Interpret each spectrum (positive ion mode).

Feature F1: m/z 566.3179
125.0963 <26> C8H13O+
133.1013 <39> C10H13+
143.1067 <55> C8H15O2+
147.1169 <19> C11H15+
149.1326 <24> C11H17+
167.1430 <100> C11H19O+
201.1638 <21> C15H21+
219.1743 <74> C15H23O+
237.1851 <19> C15H25O2+
272.2582 <47> C16H34NO2+
Call: The ion is C26H48NO12+. Observed at 4.9 min.

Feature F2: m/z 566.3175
71.0498 <11> C4H7O+
125.0963 <24> C8H13O+
133.1012 <30> C10H13+
143.1066 <61> C8H15O2+
147.1169 <12> C11H15+
149.1325 <20> C11H17+
167.1430 <100> C11H19O+
201.1637 <16> C15H21+
219.1742 <69> C15H23O+
237.1848 <16> C15H25O2+
Call: Likely formula C26H44O12 ([M+NH4]+, ion C26H48NO12+). Observed at 4.8 min.

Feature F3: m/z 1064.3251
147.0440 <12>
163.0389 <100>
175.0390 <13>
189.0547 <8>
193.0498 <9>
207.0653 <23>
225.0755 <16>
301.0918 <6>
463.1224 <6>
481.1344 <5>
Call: Unassigned. Observed at 4.9 min.

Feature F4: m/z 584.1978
147.0441 <70> C9H7O2+
163.0389 <100> C9H7O3+
165.0547 <14> C9H9O3+
175.0390 <8> C10H7O3+
179.0703 <24> C10H11O3+
189.0546 <42> C11H9O3+
207.0652 <85> C11H11O4+
369.0969 <14>
Call: Likely formula C26H30O14 ([M+NH4]+, ion C26H34NO14+). Class: Prenol lipids. Observed at 4.9 min.
Structure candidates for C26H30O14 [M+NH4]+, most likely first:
  10-O-Caffeoyl-6-epiferetoside, COC(=O)C1=COC(OC2OC(CO)C(O)C(O)C2O)C2C(COC(=O)C=Cc3ccc(O)c(O)c3)=CC(O)C12 0.22
  COC(=O)C1=COC(OC2OC(CO)C(O)C(O)C2O)C2C(CO)=CC(OC(=O)C=Cc3ccc(O)c(O)c3)C12 (in silico) 0.09
  COC(=O)C1=COC(OC2OC(CO)C(O)C(O)C2O)C2C1C=CC2(O)COC(=O)C=Cc1ccc(O)c(O)c1 (in silico) 0.06
  not listed 0.63

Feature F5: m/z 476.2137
69.0341 <22> C4H5O+
73.0290 <58> C3H5O2+
85.0289 <44> C4H5O2+
97.0288 <59> C5H5O2+
115.0392 <100> C5H7O3+
127.0390 <20> C6H7O3+
133.0496 <52> C5H9O4+
145.0495 <31> C6H9O4+
165.0910 <97> C10H13O2+
175.1481 <22>
Call: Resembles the [M+NH4]+ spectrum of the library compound (CC(C)=CCc1cc(OC2OC(COC3OCC(O)(CO)C3O)C(O)C(O)C2O)ccc1O, m/z 490.2283); the precursor differs by -CH2. That gives C21H30O11 ([M+NH4]+). The link is tentative. Observed at 4.8 min.

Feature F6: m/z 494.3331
60.0452 <22> C2H6NO+
85.0289 <6> C4H5O2+
278.2475 <6>
296.2579 <12> C18H34NO2+
314.2687 <18> C18H36NO3+
332.2793 <100> C18H38NO4+
494.3323 <41> C24H48NO9+ precursor
Call: Likely formula C24H47NO9 ([M+H]+, ion C24H48NO9+). Class: Fatty Acyls. Observed at 4.9 min.

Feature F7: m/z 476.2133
69.0341 <18> C4H5O+
73.0292 <13> C3H5O2+
85.0289 <24> C4H5O2+
87.0445 <35> C4H7O2+
97.0288 <44> C5H5O2+
115.0393 <100> C5H7O3+
133.0497 <82> C5H9O4+
145.0494 <15> C6H9O4+
150.0763 <13> C5H12NO4+
165.0912 <54>
Call: Level 3: related to the [M+NH4]+ ion of Darendoside A, OCC1OC(OCCc2ccc(O)cc2)C(OC2OCC(O)(CO)C2O)C(O)C1O, with +C2H2 (+26.0157 Da). Ion C21H34NO11+, neutral C21H30O11. The scaffold is a hypothesis. Observed at 4.9 min.

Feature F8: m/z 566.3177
121.1013 <35> C9H13+
125.0962 <28> C8H13O+
143.1067 <92> C8H15O2+
145.1010 <26> C11H13+
167.1432 <26> C11H19O+
201.1638 <54> C15H21+
209.1535 <59> C13H21O2+
219.1744 <77> C15H23O+
227.1638 <100> C13H23O3+
237.1848 <29> C15H25O2+
Call: Likely formula C26H44O12 ([M+NH4]+, ion C26H48NO12+). Observed at 4.9 min.

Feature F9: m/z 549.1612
119.0493 <6> C8H7O+
147.0441 <69> C9H7O2+
163.0390 <100> C9H7O3+
165.0547 <23> C9H9O3+
175.0390 <8> C10H7O3+
179.0702 <12> C10H11O3+
189.0546 <41> C11H9O3+
207.0653 <22> C11H11O4+
Call: The ion is C26H29O13+. Class: Prenol lipids. Observed at 4.9 min.

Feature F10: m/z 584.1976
147.0440 <65> C9H7O2+
163.0389 <100> C9H7O3+
165.0546 <20> C9H9O3+
175.0390 <7> C10H7O3+
179.0703 <25> C10H11O3+
189.0545 <43> C11H9O3+
193.0497 <4> C10H9O4+
207.0651 <80> C11H11O4+
369.0968 <13>
Call: Likely formula C26H30O14 ([M+NH4]+, ion C26H34NO14+). Class: Prenol lipids. Observed at 4.8 min.
Structure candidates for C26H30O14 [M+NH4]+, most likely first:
  10-O-Caffeoyl-6-epiferetoside, COC(=O)C1=COC(OC2OC(CO)C(O)C(O)C2O)C2C(COC(=O)C=Cc3ccc(O)c(O)c3)=CC(O)C12 0.22
  COC(=O)C1=COC(OC2OC(CO)C(O)C(O)C2O)C2C(CO)=CC(OC(=O)C=Cc3ccc(O)c(O)c3)C12 (in silico) 0.09
  COC(=O)C1=COC(OC2OC(CO)C(O)C(O)C2O)C2C1C=CC2(O)COC(=O)C=Cc1ccc(O)c(O)c1 (in silico) 0.06
  not listed 0.63

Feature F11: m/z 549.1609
119.0493 <7> C8H7O+
147.0441 <70> C9H7O2+
163.0389 <100> C9H7O3+
165.0547 <24> C9H9O3+
175.0389 <8> C10H7O3+
179.0702 <14> C10H11O3+
189.0546 <43> C11H9O3+
207.0651 <22> C11H11O4+
Call: The ion is C26H29O13+. Class: Prenol lipids. Observed at 4.9 min.

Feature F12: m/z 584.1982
147.0440 <63> C9H7O2+
163.0389 <100> C9H7O3+
165.0548 <13> C9H9O3+
175.0388 <7> C10H7O3+
179.0701 <21> C10H11O3+
189.0547 <40> C11H9O3+
207.0652 <79> C11H11O4+
225.0757 <4> C11H13O5+
369.0967 <11>
Call: Likely formula C26H30O14 ([M+NH4]+, ion C26H34NO14+). Class: Prenol lipids. Observed at 4.9 min.
Structure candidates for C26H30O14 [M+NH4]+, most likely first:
  10-O-Caffeoyl-6-epiferetoside, COC(=O)C1=COC(OC2OC(CO)C(O)C(O)C2O)C2C(COC(=O)C=Cc3ccc(O)c(O)c3)=CC(O)C12 0.22
  COC(=O)C1=COC(OC2OC(CO)C(O)C(O)C2O)C2C(CO)=CC(OC(=O)C=Cc3ccc(O)c(O)c3)C12 (in silico) 0.09
  COC(=O)C1=COC(OC2OC(CO)C(O)C(O)C2O)C2C1C=CC2(O)COC(=O)C=Cc1ccc(O)c(O)c1 (in silico) 0.06
  not listed 0.63

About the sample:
Species: Gardenia jasminoides
MS platform: Orbitrap Fusion
Material: leaf
Setting: botanical garden, adult live plants
Project: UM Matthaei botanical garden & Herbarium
